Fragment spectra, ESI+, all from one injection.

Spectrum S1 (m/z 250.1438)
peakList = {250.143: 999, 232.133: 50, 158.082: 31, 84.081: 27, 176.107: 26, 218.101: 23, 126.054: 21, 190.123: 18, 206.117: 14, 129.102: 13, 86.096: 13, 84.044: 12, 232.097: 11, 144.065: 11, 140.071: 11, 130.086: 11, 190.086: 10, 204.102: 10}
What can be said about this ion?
Assigned ions: 232.133 C14H18NO2+, 176.107 C11H14NO+, 158.082 C7H12NO3+, 84.081 C5H10N+. Composition C14H20NO3+; not identified further. (p = 0.99). It comes off at 1.6 min.

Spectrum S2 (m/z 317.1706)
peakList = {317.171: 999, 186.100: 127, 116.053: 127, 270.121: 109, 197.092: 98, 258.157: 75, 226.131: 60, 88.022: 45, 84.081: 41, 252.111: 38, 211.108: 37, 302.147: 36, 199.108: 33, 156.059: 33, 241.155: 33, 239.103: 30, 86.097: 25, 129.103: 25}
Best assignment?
Fragments: 197.092 C9H13N2O3+, 84.081 C5H10N+. Ion C14H25N2O6+, likely [M+H]+ of C14H24N2O6; structure open. Class: Carboxylic acids and derivatives. (p = 0.98). It comes off at 1.7 min.

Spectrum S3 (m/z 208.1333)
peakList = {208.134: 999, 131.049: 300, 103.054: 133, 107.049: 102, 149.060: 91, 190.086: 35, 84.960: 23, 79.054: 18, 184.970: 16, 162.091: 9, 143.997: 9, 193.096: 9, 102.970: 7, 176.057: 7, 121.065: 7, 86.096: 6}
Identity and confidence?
Main product ions: 149.060 C9H9O2+, 131.049 C9H7O+, 107.049 C7H7O+, 103.054 C8H7+. Composition C12H18NO2+; not identified further. (p = 1.00). It comes off at 1.7 min.

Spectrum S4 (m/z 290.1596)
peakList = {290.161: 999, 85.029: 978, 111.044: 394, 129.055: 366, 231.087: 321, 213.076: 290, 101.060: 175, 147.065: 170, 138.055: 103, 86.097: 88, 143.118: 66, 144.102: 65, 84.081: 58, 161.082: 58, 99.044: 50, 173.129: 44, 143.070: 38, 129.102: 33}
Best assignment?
Assigned ions: 231.087 C10H15O6+, 129.055 C6H9O3+, 111.044 C6H7O2+, 85.029 C4H5O2+. CAR 6:1;O2, C13H23NO6, [M+H]+; acylcarnitine by its class-specific fragments. It comes off at 1.8 min.

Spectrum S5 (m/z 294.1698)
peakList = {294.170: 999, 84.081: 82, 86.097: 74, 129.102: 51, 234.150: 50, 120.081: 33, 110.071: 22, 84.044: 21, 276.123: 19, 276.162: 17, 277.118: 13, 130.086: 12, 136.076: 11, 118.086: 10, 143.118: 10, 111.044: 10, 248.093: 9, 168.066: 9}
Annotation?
Assigned ions: 86.097 C5H12N+, 84.081 C5H10N+. Composition C16H24NO4+; not identified further. (p = 0.99). It comes off at 1.9 min.

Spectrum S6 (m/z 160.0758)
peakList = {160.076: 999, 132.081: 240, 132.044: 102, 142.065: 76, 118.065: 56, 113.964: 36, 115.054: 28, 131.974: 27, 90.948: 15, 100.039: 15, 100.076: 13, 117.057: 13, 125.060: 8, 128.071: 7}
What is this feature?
Peaks explained: 142.065 C10H8N+, 132.081 C9H10N+, 132.044 C8H6NO+, 118.065 C8H8N+. Composition C10H10NO+; not identified further. (p = 1.00). It comes off at 2.0 min.

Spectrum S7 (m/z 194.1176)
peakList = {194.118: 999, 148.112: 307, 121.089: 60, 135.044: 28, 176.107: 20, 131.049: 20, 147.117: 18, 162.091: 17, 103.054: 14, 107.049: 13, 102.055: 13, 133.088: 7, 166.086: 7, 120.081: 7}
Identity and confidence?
Main product ions: 176.107 C11H14NO+, 162.091 C10H12NO+, 148.112 C10H14N+, 135.044 C8H7O2+, 131.049 C9H7O+, 103.054 C8H7+. Ion C11H16NO2+, likely [M+H]+ of C11H15NO2; structure open. Class: Carboxylic acids and derivatives. (p = 0.97). It comes off at 2.0 min.
Candidates for C11H15NO2 [M+H]+, with the chance of each: N,N-Dimethyl-phenylalanine, CN(C)C(Cc1ccccc1)C(=O)O: 35%; none of these: 65%

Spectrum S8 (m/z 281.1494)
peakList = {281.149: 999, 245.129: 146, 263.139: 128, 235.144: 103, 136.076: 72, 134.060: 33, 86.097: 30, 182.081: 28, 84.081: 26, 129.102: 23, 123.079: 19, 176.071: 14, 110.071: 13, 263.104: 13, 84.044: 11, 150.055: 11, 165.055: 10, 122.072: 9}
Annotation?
Main product ions: 263.139 C14H19N2O3+, 245.129 C14H17N2O2+. Ion C14H21N2O4+, likely [M+H]+ of C14H20N2O4; structure open. (p = 0.84). It comes off at 2.0 min.
Candidates for C14H20N2O4 [M+H]+, with the chance of each: 2-(5-aminopentanoylamino)-3-(4-hydroxyphenyl)propanoic acid, NCCCCC(=O)NC(Cc1ccc(O)cc1)C(=O)O: 19%; CC(C)C(N)C(=O)OC(=O)C(N)Cc1ccc(O)cc1: 3%; Val-Tyr, CC(C)C(N)C(=O)NC(Cc1ccc(O)cc1)C(=O)O: 3%; none of these: 75%

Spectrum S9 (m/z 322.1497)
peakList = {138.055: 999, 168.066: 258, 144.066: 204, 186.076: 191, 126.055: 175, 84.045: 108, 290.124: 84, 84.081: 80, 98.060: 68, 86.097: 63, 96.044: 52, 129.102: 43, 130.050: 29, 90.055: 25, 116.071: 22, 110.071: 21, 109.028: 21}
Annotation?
Fragments: 186.076 C8H12NO4+, 168.066 C8H10NO3+, 144.066 C6H10NO3+, 138.055 C7H8NO2+. Ion C13H24NO8+, likely [M+H]+ of C13H23NO8; structure open. Class: Organooxygen compounds. (p = 0.98). It comes off at 2.0 min.
Candidates for C13H23NO8 [M+H]+, with the chance of each: COC(=O)C(C)OC1C(O)C(CO)OC(OC)C1NC(C)=O: 30%; CC(=O)NC1C(OCCCCC(=O)O)OC(CO)C(O)C1O: 3%; none of these: 67%

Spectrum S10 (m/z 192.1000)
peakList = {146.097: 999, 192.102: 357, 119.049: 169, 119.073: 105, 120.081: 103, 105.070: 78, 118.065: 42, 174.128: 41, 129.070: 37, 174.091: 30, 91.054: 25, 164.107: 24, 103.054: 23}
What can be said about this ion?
Assigned ions: 146.097 C10H12N+, 120.081 C8H10N+, 119.049 C8H7O+, 105.070 C8H9+. Composition C11H14NO2+; not identified further. (p = 0.92). It comes off at 2.1 min.

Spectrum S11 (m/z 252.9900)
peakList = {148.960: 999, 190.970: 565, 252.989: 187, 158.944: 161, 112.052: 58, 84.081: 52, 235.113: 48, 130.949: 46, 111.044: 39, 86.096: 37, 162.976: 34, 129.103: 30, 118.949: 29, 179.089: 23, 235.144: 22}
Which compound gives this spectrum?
No annotation. It comes off at 2.1 min.

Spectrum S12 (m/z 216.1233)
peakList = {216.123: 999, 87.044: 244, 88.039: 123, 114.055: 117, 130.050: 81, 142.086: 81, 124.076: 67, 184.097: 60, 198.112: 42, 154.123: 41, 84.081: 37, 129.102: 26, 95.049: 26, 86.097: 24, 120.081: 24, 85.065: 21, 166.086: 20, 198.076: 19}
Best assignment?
Ion C10H18NO4+, likely [M+H]+ of C10H17NO4; structure open. (p = 0.84). It comes off at 2.1 min.

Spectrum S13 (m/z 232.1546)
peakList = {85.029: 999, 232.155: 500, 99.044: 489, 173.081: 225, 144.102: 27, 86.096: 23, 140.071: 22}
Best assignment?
Main product ions: 173.081 C8H13O4+, 99.044 C5H7O2+, 85.029 C4H5O2+. acylcarnitine; CAR 4:0; C11H21NO4; [M+H]+. It comes off at 2.1 min.

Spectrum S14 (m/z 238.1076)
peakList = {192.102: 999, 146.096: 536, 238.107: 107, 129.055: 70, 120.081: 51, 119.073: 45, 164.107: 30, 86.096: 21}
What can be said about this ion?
Fragments: 192.102 C11H14NO2+, 146.096 C10H12N+. Ion C12H16NO4+, likely [M+H]+ of C12H15NO4; structure open. Class: Carboxylic acids and derivatives. (p = 0.99). It comes off at 2.1 min.
Candidates for C12H15NO4 [M+H]+, with the chance of each: 1-carboxyethylphenylalanine, CC(NC(Cc1ccccc1)C(=O)O)C(=O)O: 30%; none of these: 70%

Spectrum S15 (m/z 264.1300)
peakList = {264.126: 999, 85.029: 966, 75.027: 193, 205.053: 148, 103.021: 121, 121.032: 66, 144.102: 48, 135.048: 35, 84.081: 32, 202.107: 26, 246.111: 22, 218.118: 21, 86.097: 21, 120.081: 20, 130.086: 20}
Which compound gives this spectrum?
No confident match or formula. It comes off at 2.1 min.

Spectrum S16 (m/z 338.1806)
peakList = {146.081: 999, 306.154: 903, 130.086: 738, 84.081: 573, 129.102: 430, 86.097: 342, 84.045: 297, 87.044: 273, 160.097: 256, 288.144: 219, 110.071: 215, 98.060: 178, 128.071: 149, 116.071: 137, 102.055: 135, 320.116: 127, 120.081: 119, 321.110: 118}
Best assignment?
Ion C14H28NO8+, likely [M+H]+ of C14H27NO8; structure open. Class: Organooxygen compounds. (p = 0.95). It comes off at 2.2 min.

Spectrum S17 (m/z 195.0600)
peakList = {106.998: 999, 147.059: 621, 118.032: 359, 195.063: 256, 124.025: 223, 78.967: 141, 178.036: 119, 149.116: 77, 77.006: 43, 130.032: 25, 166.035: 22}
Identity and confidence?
Unassigned. It comes off at 2.2 min.

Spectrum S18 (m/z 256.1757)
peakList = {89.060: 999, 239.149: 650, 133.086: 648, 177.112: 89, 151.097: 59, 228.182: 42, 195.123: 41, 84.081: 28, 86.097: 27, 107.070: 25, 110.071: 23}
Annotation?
Fragments: 239.149 C10H23O6+, 89.060 C4H9O2+. [M+NH4]+ of C10H22O6: pentaethylene glycol, OCCOCCOCCOCCOCCO. Class: Organooxygen compounds. (p = 0.91). It comes off at 2.3 min.
Candidates for C10H22O6 [M+NH4]+, with the chance of each: pentaethylene glycol, OCCOCCOCCOCCOCCO: 91%; none of these: 9%

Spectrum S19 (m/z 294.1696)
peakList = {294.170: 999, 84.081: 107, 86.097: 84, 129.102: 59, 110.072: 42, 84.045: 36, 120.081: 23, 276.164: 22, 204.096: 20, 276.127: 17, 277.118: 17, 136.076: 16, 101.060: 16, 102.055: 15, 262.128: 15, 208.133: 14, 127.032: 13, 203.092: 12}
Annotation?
Composition C16H24NO4+; not identified further. (p = 0.99). It comes off at 2.3 min.

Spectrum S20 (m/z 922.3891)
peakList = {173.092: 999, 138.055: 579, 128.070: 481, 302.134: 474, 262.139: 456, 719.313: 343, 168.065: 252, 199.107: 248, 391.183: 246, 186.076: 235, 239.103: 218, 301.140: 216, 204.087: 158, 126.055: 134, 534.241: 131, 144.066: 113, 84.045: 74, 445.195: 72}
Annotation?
Peaks explained: 173.092 C7H13N2O3+, 138.055 C7H8NO2+. C37H59N7O20, [M+H]+: (NAG)(anNAM)-AemA or an isomer (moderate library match). CC(=O)NC1C(OC2C3COC(O3)C(NC(C)=O)C2OC(C)C(=O)NC(C)C(=O)NC(CCC(=O)NC(CCCC(N)C(=O)O)C(=O)NC(C)C(=O)O)C(=O)O)OC(CO)C(O)C1O. (Organic acids and derivatives / Carboxylic acids and derivatives). It comes off at 2.4 min.

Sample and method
Source given for the study: environmental samples
Instrument: Q Exactive
Study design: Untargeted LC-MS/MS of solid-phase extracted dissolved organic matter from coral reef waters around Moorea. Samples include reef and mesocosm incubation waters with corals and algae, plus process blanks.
Setting: coral reef, Moorea
Extract: solid-phase extraction (PPL)
Material: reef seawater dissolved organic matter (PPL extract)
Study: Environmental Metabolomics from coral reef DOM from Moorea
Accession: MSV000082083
